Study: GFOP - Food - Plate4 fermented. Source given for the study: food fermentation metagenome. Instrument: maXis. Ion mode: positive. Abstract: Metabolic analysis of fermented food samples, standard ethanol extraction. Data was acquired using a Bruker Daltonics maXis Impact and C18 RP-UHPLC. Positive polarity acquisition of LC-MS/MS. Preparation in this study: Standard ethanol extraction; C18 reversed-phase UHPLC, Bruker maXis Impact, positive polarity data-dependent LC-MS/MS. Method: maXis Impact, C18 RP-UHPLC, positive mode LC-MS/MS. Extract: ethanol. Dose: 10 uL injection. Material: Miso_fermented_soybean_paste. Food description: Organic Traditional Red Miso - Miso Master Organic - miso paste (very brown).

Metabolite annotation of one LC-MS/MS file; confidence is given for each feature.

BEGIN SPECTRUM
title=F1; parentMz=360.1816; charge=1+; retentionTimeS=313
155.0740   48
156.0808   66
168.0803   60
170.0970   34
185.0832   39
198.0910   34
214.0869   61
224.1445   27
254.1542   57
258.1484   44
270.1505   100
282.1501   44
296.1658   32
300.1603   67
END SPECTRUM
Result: Ion C20H26NO5+, likely [M+H]+ of C20H25NO5; structure open.
Fragment ions: 300.1603 C18H22NO3+ | 296.1658 C19H22NO2+ | 282.1501 C18H20NO2+ | 270.1505 C17H20NO2+ | 254.1542 C17H20NO+ | 224.1445 C16H18N+ | 214.0869 C13H12NO2+ | 198.0910 C13H12NO+ | 185.0832 C12H11NO+• | 170.0970 C12H12N+ | 156.0808 C11H10N+ | 155.0740 C11H9N+•

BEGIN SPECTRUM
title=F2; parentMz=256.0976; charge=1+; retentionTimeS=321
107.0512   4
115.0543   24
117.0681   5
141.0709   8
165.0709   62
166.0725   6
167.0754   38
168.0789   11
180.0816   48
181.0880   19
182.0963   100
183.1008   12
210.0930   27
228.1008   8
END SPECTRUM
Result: Ion C15H14NO3+, likely [M+H]+ of C15H13NO3; structure open.
Structure candidates for C15H13NO3 [M+H]+, most likely first: O=Cc1ccc2n1C(Cc1ccccc1)C(=O)OC2, p=0.37 | O=C(O)Cc1cc2c([nH]1)C(=O)c1ccccc1CC2, p=0.04 | not listed, p=0.59
Fragment ions: 210.0930 C14H12NO+ | 182.0963 C13H12N+ | 180.0816 C13H10N+ | 165.0709 C13H9+ | 141.0709 C11H9+ | 115.0543 C9H7+

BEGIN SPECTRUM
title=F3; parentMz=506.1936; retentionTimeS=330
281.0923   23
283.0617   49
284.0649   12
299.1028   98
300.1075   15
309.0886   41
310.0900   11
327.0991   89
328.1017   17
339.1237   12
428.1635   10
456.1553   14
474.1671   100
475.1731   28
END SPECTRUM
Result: Unknown.

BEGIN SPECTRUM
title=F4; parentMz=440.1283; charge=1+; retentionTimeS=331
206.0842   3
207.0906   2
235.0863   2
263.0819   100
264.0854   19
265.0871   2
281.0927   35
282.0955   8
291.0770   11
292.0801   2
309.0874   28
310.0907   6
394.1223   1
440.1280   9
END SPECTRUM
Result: Composition C22H22N3O5S+; not identified further.
Fragment ions: 440.1280 precursor | 309.0874 C17H13N2O4+ | 291.0770 C17H11N2O3+ | 281.0927 C16H13N2O3+ | 263.0819 C16H11N2O2+

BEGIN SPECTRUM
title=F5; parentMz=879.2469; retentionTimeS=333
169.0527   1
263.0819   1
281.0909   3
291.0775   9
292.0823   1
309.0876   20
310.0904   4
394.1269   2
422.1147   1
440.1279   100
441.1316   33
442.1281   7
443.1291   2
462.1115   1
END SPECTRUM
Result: No annotation.

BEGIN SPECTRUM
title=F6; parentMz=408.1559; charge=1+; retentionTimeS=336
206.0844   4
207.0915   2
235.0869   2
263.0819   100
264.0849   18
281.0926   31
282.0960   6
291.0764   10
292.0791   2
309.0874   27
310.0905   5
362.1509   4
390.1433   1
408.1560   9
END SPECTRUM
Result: Ion C22H22N3O5+, likely [M+H]+ of C22H21N3O5; structure open.
Structure candidates for C22H21N3O5 [M+H]+, most likely first: CC(C)C(NC(=O)c1cc2c([nH]c3ccccc32)c(-c2ccc(CO)o2)n1)C(=O)O (in silico), p=0.23 | not listed, p=0.77
Fragment ions: 408.1560 precursor | 362.1509 C21H20N3O3+ | 309.0874 C17H13N2O4+ | 291.0764 C17H11N2O3+ | 281.0926 C16H13N2O3+ | 263.0819 C16H11N2O2+

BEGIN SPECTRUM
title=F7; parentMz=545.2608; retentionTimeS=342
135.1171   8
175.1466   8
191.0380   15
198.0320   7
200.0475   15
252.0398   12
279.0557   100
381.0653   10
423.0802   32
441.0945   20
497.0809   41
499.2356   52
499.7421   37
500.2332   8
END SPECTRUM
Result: Not annotated.

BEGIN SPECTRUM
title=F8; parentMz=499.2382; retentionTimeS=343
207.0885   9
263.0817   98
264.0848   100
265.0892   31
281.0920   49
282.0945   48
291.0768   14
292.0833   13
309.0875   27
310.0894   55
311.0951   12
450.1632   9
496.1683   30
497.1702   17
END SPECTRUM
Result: Unknown.

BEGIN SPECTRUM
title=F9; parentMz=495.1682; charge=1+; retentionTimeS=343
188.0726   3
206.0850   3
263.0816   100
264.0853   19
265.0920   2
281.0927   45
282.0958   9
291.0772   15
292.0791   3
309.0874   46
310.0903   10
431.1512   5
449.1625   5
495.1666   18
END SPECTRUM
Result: Ion C28H23N4O5+, likely [M+H]+ of C28H22N4O5; structure open.
Structure candidates for C28H22N4O5 [M+H]+, most likely first: O=C(NC(Cc1c[nH]c2ccccc12)C(=O)O)c1cc2c([nH]c3ccccc32)c(-c2ccc(CO)o2)n1 (in silico), p=0.19 | not listed, p=0.81
Fragment ions: 495.1666 precursor | 449.1625 C27H21N4O3+ | 431.1512 C27H19N4O2+ | 309.0874 C17H13N2O4+ | 291.0772 C17H11N2O3+ | 281.0927 C16H13N2O3+ | 263.0816 C16H11N2O2+

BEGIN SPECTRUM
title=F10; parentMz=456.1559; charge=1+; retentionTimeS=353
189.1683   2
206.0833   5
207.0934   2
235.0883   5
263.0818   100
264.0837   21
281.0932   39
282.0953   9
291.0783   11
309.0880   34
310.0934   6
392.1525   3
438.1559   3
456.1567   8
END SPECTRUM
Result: Ion C26H22N3O5+, likely [M+H]+ of C26H21N3O5; structure open.
Structure candidates for C26H21N3O5 [M+H]+, most likely first: O=C(NC(Cc1ccccc1)C(=O)O)c1cc2c([nH]c3ccccc32)c(-c2ccc(CO)o2)n1 (in silico), p=0.21 | not listed, p=0.79
Fragment ions: 456.1567 precursor | 309.0880 C17H13N2O4+ | 291.0783 C17H11N2O3+ | 281.0932 C16H13N2O3+ | 263.0818 C16H11N2O2+ | 235.0883 C15H11N2O+

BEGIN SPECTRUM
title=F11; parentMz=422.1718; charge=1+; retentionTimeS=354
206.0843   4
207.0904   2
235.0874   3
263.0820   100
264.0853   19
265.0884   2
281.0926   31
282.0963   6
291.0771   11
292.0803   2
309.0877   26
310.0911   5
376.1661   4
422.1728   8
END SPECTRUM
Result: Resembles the [M+H]+ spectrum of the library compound (CC(C)CC(NC(=O)c1cc(-c2ccccn2)nc2ccccc12)C(=O)O, m/z 364.1656); the precursor differs by +C2H2O2. Likely C23H23N3O5, observed as [M+H]+. The scaffold is a hypothesis.
Fragment ions: 422.1728 precursor | 376.1661 C22H22N3O3+ | 309.0877 C17H13N2O4+ | 291.0771 C17H11N2O3+ | 281.0926 C16H13N2O3+ | 263.0820 C16H11N2O2+ | 235.0874 C15H11N2O+

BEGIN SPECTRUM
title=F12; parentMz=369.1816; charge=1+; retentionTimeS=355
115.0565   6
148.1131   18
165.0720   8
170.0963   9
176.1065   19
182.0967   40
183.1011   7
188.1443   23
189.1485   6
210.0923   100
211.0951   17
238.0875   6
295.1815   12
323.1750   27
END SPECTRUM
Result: Ion C21H25N2O4+, likely [M+H]+ of C21H24N2O4; structure open. Likely class: Carboxylic acids and derivatives.
Fragment ions: 295.1815 C19H23N2O+ | 238.0875 C15H12NO2+ | 210.0923 C14H12NO+ | 188.1443 C13H18N+ | 182.0967 C13H12N+ | 170.0963 C12H12N+ | 148.1131 C10H14N+

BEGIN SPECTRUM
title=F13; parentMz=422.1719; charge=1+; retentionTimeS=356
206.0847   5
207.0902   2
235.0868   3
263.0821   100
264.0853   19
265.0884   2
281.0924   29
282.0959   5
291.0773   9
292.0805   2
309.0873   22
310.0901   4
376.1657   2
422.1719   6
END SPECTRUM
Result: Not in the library, but it fragments like a known compound (CC(C)CC(NC(=O)c1cc(-c2ccccn2)nc2ccccc12)C(=O)O) offset by +58.0055 = +C2H2O2. Formula C23H23N3O5, [M+H]+. Treat the relationship as a lead only.
Fragment ions: 422.1719 precursor | 376.1657 C22H22N3O3+ | 309.0873 C17H13N2O4+ | 291.0773 C17H11N2O3+ | 281.0924 C16H13N2O3+ | 263.0821 C16H11N2O2+ | 235.0868 C15H11N2O+

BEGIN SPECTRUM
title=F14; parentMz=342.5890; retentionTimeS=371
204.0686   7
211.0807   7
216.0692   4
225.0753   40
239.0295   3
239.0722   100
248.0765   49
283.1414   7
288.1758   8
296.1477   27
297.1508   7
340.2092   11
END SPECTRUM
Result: Unknown.

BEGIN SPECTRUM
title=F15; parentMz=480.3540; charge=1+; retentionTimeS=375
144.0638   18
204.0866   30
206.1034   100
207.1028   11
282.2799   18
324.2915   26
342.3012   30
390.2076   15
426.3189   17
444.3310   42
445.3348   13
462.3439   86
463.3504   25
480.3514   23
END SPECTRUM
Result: Ion C24H50NO8+, likely [M+H]+ of C24H49NO8; structure open.
Fragment ions: 480.3514 precursor | 462.3439 C24H48NO7+ | 342.3012 C20H40NO3+ | 282.2799 C18H36NO+ | 207.1028 C12H15O3+ | 206.1034 C8H16NO5+ | 204.0866 C8H14NO5+

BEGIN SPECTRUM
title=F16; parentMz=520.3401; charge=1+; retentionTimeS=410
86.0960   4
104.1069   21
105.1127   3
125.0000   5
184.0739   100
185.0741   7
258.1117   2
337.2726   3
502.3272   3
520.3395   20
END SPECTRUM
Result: [M+H]+ of LPC 18:2, C26H50NO7P (rule-based lipid annotation).
Fragment ions: 520.3395 precursor | 184.0739 C5H15NO4P+ | 125.0000 C2H6O4P+ | 104.1069 C5H14NO+ | 86.0960 C5H12N+

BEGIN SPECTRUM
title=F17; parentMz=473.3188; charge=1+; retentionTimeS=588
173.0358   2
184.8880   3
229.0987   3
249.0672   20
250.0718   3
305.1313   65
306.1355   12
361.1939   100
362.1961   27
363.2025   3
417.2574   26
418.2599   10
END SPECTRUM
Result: Ion C29H46O3P+, likely [M+H]+ of C29H45O3P; structure open. Likely class: Benzene and substituted derivatives.
Structure candidates for C29H45O3P [M+H]+, most likely first: CC(C)(C)c1ccc(OP(C)(=O)Oc2ccc(C(C)(C)C)cc2C(C)(C)C)c(C(C)(C)C)c1, p=0.25 | bis(2,4-ditert-butylphenyl) methyl phosphite, COP(Oc1ccc(C(C)(C)C)cc1C(C)(C)C)Oc1ccc(C(C)(C)C)cc1C(C)(C)C, p=0.14 | Cc1cc(C(C)(C)C)c(OP(O)Oc2ccc(C(C)(C)C)cc2C(C)(C)C)c(C(C)(C)C)c1, p=0.11 | not listed, p=0.50
Fragment ions: 417.2574 C25H38O3P+ | 361.1939 C21H30O3P+ | 305.1313 C17H22O3P+
